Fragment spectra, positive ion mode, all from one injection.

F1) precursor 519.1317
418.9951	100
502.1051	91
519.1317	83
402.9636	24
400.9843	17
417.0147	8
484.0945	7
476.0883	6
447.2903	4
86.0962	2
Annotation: Not annotated. Retention 480 s.

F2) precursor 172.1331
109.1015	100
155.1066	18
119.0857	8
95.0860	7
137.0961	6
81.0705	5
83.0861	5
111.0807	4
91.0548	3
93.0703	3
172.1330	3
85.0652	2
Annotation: Composition C9H18NO2+; not identified further. Confidence 1.00. Retention 481 s.
Assigned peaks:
- 81.0705 C6H9+
- 83.0861 C6H11+
- 95.0860 C7H11+
- 109.1015 C8H13+
- 111.0807 C7H11O+
- 119.0857 C9H11+
- 137.0961 C9H13O+
- 155.1066 C9H15O2+
- 172.1330 C9H18NO2+ precursor

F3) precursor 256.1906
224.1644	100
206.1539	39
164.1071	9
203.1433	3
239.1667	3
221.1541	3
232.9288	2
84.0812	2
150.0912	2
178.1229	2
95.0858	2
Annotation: Likely formula C14H25NO3 ([M+H]+, ion C14H26NO3+). Confidence 0.95. Retention 481 s.
Assigned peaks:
- 206.1539 C13H20NO+
- 224.1644 C13H22NO2+

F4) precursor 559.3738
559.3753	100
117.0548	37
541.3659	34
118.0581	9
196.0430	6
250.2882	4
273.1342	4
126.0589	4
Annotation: No confident match or formula. Retention 482 s.

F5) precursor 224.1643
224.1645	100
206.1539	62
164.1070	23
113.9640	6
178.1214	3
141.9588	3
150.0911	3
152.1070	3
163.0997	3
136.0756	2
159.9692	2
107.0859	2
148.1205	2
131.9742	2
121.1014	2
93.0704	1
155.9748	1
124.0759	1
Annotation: Composition C13H22NO2+; not identified further. Confidence 1.00. Retention 482 s.
Assigned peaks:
- 150.0911 C9H12NO+
- 152.1070 C9H14NO+
- 164.1070 C10H14NO+
- 206.1539 C13H20NO+
- 224.1645 C13H22NO2+ precursor

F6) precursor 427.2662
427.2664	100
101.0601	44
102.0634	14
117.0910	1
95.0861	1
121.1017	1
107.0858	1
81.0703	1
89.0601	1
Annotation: No confident match or formula. Retention 482 s.

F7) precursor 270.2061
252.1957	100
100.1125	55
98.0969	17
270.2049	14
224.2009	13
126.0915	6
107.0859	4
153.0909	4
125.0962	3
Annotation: Likely formula C15H27NO3 ([M+H]+, ion C15H28NO3+). Confidence 0.87. Retention 484 s.
Assigned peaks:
- 98.0969 C6H12N+
- 100.1125 C6H14N+
- 107.0859 C8H11+
- 126.0915 C7H12NO+
- 224.2009 C14H26NO+
- 252.1957 C15H26NO2+
- 270.2049 C15H28NO3+ precursor
Possible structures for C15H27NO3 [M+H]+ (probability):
- 0.12 O=C(O)CCCCCCCC(=O)N1CCCCCC1 (in silico)
- 0.88 other

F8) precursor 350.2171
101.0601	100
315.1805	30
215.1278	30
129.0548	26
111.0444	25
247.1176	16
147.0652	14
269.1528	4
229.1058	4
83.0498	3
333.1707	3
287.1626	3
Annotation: Likely formula C16H28O7 ([M+NH4]+, ion C16H32NO7+). Confidence 0.96. Retention 485 s.
Assigned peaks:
- 101.0601 C5H9O2+
- 111.0444 C6H7O2+
- 129.0548 C6H9O3+
- 147.0652 C6H11O4+
- 215.1278 C11H19O4+
- 247.1176 C11H19O6+
- 315.1805 C16H27O6+

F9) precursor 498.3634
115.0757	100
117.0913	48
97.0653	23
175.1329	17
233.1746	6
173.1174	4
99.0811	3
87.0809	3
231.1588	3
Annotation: Likely formula C24H48O9 ([M+NH4]+, ion C24H52NO9+). Confidence 0.92. Retention 485 s.
Assigned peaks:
- 97.0653 C6H9O+
- 115.0757 C6H11O2+
- 117.0913 C6H13O2+
- 175.1329 C9H19O3+
- 233.1746 C12H25O4+

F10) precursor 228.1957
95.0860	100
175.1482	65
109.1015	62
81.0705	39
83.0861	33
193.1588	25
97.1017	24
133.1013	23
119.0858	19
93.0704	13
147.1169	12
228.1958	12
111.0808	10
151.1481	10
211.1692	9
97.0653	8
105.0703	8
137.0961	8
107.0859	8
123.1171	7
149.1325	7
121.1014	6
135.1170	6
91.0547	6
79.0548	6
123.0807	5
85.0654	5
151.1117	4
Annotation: Composition C13H26NO2+; not identified further. Likely class: Fatty Acyls. Confidence 1.00. Retention 485 s.
Assigned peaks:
- 79.0548 C6H7+
- 81.0705 C6H9+
- 83.0861 C6H11+
- 85.0654 C5H9O+
- 91.0547 C7H7+
- 93.0704 C7H9+
- 95.0860 C7H11+
- 97.0653 C6H9O+
- 97.1017 C7H13+
- 105.0703 C8H9+
- 107.0859 C8H11+
- 109.1015 C8H13+
- 111.0808 C7H11O+
- 119.0858 C9H11+
- 121.1014 C9H13+
- 123.0807 C8H11O+
- 123.1171 C9H15+
- 133.1013 C10H13+
- 135.1170 C10H15+
- 147.1169 C11H15+
- 149.1325 C11H17+
- 151.1117 C10H15O+
- 151.1481 C11H19+
- 175.1482 C13H19+
- 193.1588 C13H21O+
- 211.1692 C13H23O2+
- 228.1958 C13H26NO2+ precursor

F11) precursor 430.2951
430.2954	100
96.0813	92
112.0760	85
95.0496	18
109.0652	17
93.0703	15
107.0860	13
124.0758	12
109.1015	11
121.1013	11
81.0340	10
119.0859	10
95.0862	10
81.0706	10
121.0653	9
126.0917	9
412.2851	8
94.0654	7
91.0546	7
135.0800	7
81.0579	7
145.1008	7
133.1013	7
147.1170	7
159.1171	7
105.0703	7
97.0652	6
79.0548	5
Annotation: Composition C26H40NO4+; not identified further. Confidence 1.00. Retention 489 s.
Assigned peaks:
- 79.0548 C6H7+
- 81.0340 C5H5O+
- 81.0706 C6H9+
- 91.0546 C7H7+
- 93.0703 C7H9+
- 94.0654 C6H8N+
- 95.0496 C6H7O+
- 95.0862 C7H11+
- 96.0813 C6H10N+
- 97.0652 C6H9O+
- 105.0703 C8H9+
- 107.0860 C8H11+
- 109.0652 C7H9O+
- 109.1015 C8H13+
- 112.0760 C6H10NO+
- 119.0859 C9H11+
- 121.0653 C8H9O+
- 121.1013 C9H13+
- 124.0758 C7H10NO+
- 126.0917 C7H12NO+
- 133.1013 C10H13+
- 135.0800 C9H11O+
- 145.1008 C11H13+
- 147.1170 C11H15+
- 159.1171 C12H15+
- 412.2851 C26H38NO3+
- 430.2954 C26H40NO4+ precursor

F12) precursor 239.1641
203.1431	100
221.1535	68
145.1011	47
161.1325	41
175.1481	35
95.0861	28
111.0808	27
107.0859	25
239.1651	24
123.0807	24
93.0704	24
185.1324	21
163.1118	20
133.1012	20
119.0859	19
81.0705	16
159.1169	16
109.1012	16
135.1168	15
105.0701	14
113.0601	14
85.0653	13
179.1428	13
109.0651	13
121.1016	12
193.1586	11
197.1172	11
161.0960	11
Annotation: Likely formula C14H22O3 ([M+H]+, ion C14H23O3+). Confidence 0.71. Retention 490 s.
Assigned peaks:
- 81.0705 C6H9+
- 85.0653 C5H9O+
- 93.0704 C7H9+
- 95.0861 C7H11+
- 105.0701 C8H9+
- 107.0859 C8H11+
- 109.0651 C7H9O+
- 109.1012 C8H13+
- 111.0808 C7H11O+
- 113.0601 C6H9O2+
- 119.0859 C9H11+
- 121.1016 C9H13+
- 123.0807 C8H11O+
- 133.1012 C10H13+
- 135.1168 C10H15+
- 145.1011 C11H13+
- 159.1169 C12H15+
- 161.0960 C11H13O+
- 161.1325 C12H17+
- 163.1118 C11H15O+
- 175.1481 C13H19+
- 179.1428 C12H19O+
- 185.1324 C14H17+
- 193.1586 C13H21O+
- 197.1172 C11H17O3+
- 203.1431 C14H19O+
- 221.1535 C14H21O2+
- 239.1651 C14H23O3+ precursor

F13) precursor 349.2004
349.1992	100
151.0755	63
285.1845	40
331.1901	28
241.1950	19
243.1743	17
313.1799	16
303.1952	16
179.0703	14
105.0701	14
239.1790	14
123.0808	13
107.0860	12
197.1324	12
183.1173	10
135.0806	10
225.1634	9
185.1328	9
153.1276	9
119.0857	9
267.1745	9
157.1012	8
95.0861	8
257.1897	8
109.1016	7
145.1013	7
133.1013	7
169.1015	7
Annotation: No confident match or formula. Retention 490 s.

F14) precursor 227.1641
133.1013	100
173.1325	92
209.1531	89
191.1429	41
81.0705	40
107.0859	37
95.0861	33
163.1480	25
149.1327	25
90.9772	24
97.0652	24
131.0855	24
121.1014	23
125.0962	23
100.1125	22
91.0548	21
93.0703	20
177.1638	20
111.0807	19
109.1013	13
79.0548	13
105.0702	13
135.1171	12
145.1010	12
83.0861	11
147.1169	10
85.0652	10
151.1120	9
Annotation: Composition C13H23O3+; not identified further. Confidence 1.00. Retention 491 s.
Assigned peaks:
- 79.0548 C6H7+
- 81.0705 C6H9+
- 83.0861 C6H11+
- 85.0652 C5H9O+
- 91.0548 C7H7+
- 93.0703 C7H9+
- 95.0861 C7H11+
- 97.0652 C6H9O+
- 105.0702 C8H9+
- 107.0859 C8H11+
- 109.1013 C8H13+
- 111.0807 C7H11O+
- 121.1014 C9H13+
- 125.0962 C8H13O+
- 131.0855 C10H11+
- 133.1013 C10H13+
- 135.1171 C10H15+
- 145.1010 C11H13+
- 147.1169 C11H15+
- 149.1327 C11H17+
- 151.1120 C10H15O+
- 163.1480 C12H19+
- 173.1325 C13H17+
- 191.1429 C13H19O+
- 209.1531 C13H21O2+

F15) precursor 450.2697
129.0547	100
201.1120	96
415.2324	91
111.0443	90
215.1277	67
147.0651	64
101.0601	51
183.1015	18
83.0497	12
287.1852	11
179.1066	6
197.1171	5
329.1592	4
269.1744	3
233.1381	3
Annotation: Likely formula C21H36O9 ([M+NH4]+, ion C21H40NO9+). Confidence 0.98. Retention 492 s.
Assigned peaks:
- 83.0497 C5H7O+
- 101.0601 C5H9O2+
- 111.0443 C6H7O2+
- 129.0547 C6H9O3+
- 147.0651 C6H11O4+
- 179.1066 C11H15O2+
- 183.1015 C10H15O3+
- 197.1171 C11H17O3+
- 201.1120 C10H17O4+
- 215.1277 C11H19O4+
- 287.1852 C15H27O5+
- 415.2324 C21H35O8+

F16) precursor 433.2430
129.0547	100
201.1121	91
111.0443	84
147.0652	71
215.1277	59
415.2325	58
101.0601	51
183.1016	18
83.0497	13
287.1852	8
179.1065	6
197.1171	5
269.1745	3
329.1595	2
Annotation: Composition C21H37O9+; not identified further. Confidence 0.96. Retention 493 s.
Assigned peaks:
- 83.0497 C5H7O+
- 101.0601 C5H9O2+
- 111.0443 C6H7O2+
- 129.0547 C6H9O3+
- 147.0652 C6H11O4+
- 179.1065 C11H15O2+
- 183.1016 C10H15O3+
- 197.1171 C11H17O3+
- 201.1121 C10H17O4+
- 215.1277 C11H19O4+
- 287.1852 C15H27O5+
- 415.2325 C21H35O8+

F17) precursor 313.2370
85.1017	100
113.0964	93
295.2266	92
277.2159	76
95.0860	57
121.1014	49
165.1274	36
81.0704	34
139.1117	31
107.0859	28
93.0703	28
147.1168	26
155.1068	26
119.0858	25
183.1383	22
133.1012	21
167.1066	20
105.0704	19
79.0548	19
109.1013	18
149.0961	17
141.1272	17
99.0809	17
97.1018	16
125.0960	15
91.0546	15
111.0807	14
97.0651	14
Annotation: Composition C18H33O4+; not identified further. Confidence 0.99. Retention 494 s.
Assigned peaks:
- 79.0548 C6H7+
- 81.0704 C6H9+
- 85.1017 C6H13+
- 91.0546 C7H7+
- 93.0703 C7H9+
- 95.0860 C7H11+
- 97.0651 C6H9O+
- 97.1018 C7H13+
- 99.0809 C6H11O+
- 105.0704 C8H9+
- 107.0859 C8H11+
- 109.1013 C8H13+
- 111.0807 C7H11O+
- 113.0964 C7H13O+
- 119.0858 C9H11+
- 121.1014 C9H13+
- 125.0960 C8H13O+
- 133.1012 C10H13+
- 139.1117 C9H15O+
- 141.1272 C9H17O+
- 147.1168 C11H15+
- 149.0961 C10H13O+
- 155.1068 C9H15O2+
- 165.1274 C11H17O+
- 167.1066 C10H15O2+
- 183.1383 C11H19O2+
- 277.2159 C18H29O2+
- 295.2266 C18H31O3+

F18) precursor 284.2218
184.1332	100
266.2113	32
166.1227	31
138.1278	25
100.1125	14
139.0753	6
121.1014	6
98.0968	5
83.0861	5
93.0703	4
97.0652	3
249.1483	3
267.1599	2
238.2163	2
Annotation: Likely formula C16H29NO3 ([M+H]+, ion C16H30NO3+). Likely class: Fatty Acyls. Confidence 0.97. Retention 495 s.
Assigned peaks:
- 83.0861 C6H11+
- 98.0968 C6H12N+
- 100.1125 C6H14N+
- 121.1014 C9H13+
- 138.1278 C9H16N+
- 139.0753 C8H11O2+
- 166.1227 C10H16NO+
- 184.1332 C10H18NO2+
- 266.2113 C16H28NO2+
Possible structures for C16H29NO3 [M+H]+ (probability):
- 0.19 O=C(O)CCCCCCCCC(=O)NC1CCCCC1 (in silico)
- 0.81 other

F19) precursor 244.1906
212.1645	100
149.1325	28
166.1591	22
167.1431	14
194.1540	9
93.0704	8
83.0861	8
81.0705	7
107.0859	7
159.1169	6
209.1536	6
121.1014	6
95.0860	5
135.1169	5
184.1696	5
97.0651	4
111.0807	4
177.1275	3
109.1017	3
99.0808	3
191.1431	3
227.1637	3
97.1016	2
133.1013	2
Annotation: Likely formula C13H25NO3 ([M+H]+, ion C13H26NO3+). Likely class: Fatty Acyls. Confidence 1.00. Retention 498 s.
Assigned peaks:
- 81.0705 C6H9+
- 83.0861 C6H11+
- 93.0704 C7H9+
- 95.0860 C7H11+
- 107.0859 C8H11+
- 121.1014 C9H13+
- 135.1169 C10H15+
- 149.1325 C11H17+
- 159.1169 C12H15+
- 166.1591 C11H20N+
- 167.1431 C11H19O+
- 184.1696 C11H22NO+
- 194.1540 C12H20NO+
- 209.1536 C13H21O2+
- 212.1645 C12H22NO2+

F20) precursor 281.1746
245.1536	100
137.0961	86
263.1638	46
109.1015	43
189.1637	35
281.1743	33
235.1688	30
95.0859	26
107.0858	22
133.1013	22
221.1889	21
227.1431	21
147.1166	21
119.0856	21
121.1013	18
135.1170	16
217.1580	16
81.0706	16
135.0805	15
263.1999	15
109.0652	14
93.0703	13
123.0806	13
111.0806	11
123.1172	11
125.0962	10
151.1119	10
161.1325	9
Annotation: Composition C16H25O4+; not identified further. Confidence 1.00. Retention 500 s.
Assigned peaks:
- 81.0706 C6H9+
- 93.0703 C7H9+
- 95.0859 C7H11+
- 107.0858 C8H11+
- 109.0652 C7H9O+
- 109.1015 C8H13+
- 111.0806 C7H11O+
- 119.0856 C9H11+
- 121.1013 C9H13+
- 123.0806 C8H11O+
- 123.1172 C9H15+
- 125.0962 C8H13O+
- 133.1013 C10H13+
- 135.0805 C9H11O+
- 135.1170 C10H15+
- 137.0961 C9H13O+
- 147.1166 C11H15+
- 151.1119 C10H15O+
- 161.1325 C12H17+
- 189.1637 C14H21+
- 217.1580 C15H21O+
- 227.1431 C16H19O+
- 235.1688 C15H23O2+
- 245.1536 C16H21O2+
- 263.1638 C16H23O3+
- 281.1743 C16H25O4+ precursor

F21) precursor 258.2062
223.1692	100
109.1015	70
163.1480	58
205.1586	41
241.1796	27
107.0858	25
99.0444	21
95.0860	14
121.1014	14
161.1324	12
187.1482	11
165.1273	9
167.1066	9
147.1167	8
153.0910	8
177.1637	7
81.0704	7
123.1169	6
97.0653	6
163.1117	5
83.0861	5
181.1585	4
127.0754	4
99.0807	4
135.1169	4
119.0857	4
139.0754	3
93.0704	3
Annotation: Likely formula C14H24O3 ([M+NH4]+, ion C14H28NO3+). Confidence 0.98. Retention 501 s.
Assigned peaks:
- 81.0704 C6H9+
- 83.0861 C6H11+
- 95.0860 C7H11+
- 97.0653 C6H9O+
- 99.0444 C5H7O2+
- 99.0807 C6H11O+
- 107.0858 C8H11+
- 109.1015 C8H13+
- 121.1014 C9H13+
- 123.1169 C9H15+
- 127.0754 C7H11O2+
- 135.1169 C10H15+
- 147.1167 C11H15+
- 161.1324 C12H17+
- 163.1117 C11H15O+
- 163.1480 C12H19+
- 165.1273 C11H17O+
- 177.1637 C13H21+
- 181.1585 C12H21O+
- 187.1482 C14H19+
- 205.1586 C14H21O+
- 223.1692 C14H23O2+
- 241.1796 C14H25O3+

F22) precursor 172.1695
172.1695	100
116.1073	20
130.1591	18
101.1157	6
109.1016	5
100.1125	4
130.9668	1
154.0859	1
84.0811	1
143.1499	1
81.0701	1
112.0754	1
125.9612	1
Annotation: Likely formula C10H21NO ([M+H]+, ion C10H22NO+). Confidence 0.95. Retention 503 s.
Assigned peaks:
- 84.0811 C5H10N+
- 100.1125 C6H14N+
- 109.1016 C8H13+
- 116.1073 C6H14NO+
- 130.1591 C8H20N+
- 172.1695 C10H22NO+ precursor
Possible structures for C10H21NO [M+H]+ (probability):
- 0.12 N,N-Dibutylacetamide, CCCCN(CCCC)C(C)=O
- 0.88 other

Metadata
Source given for the study: environmental samples
Instrument: Q Exactive
Study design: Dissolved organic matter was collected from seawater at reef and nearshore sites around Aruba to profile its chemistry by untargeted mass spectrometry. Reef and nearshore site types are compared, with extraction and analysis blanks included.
Depth (m): 10
Setting: reef
Extract: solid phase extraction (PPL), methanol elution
Method: C18 reverse phase, Q Exactive
Material: seawater dissolved organic matter
Study: DOM samples from Aruba 2019
Keywords: dissolved organic matter
MassIVE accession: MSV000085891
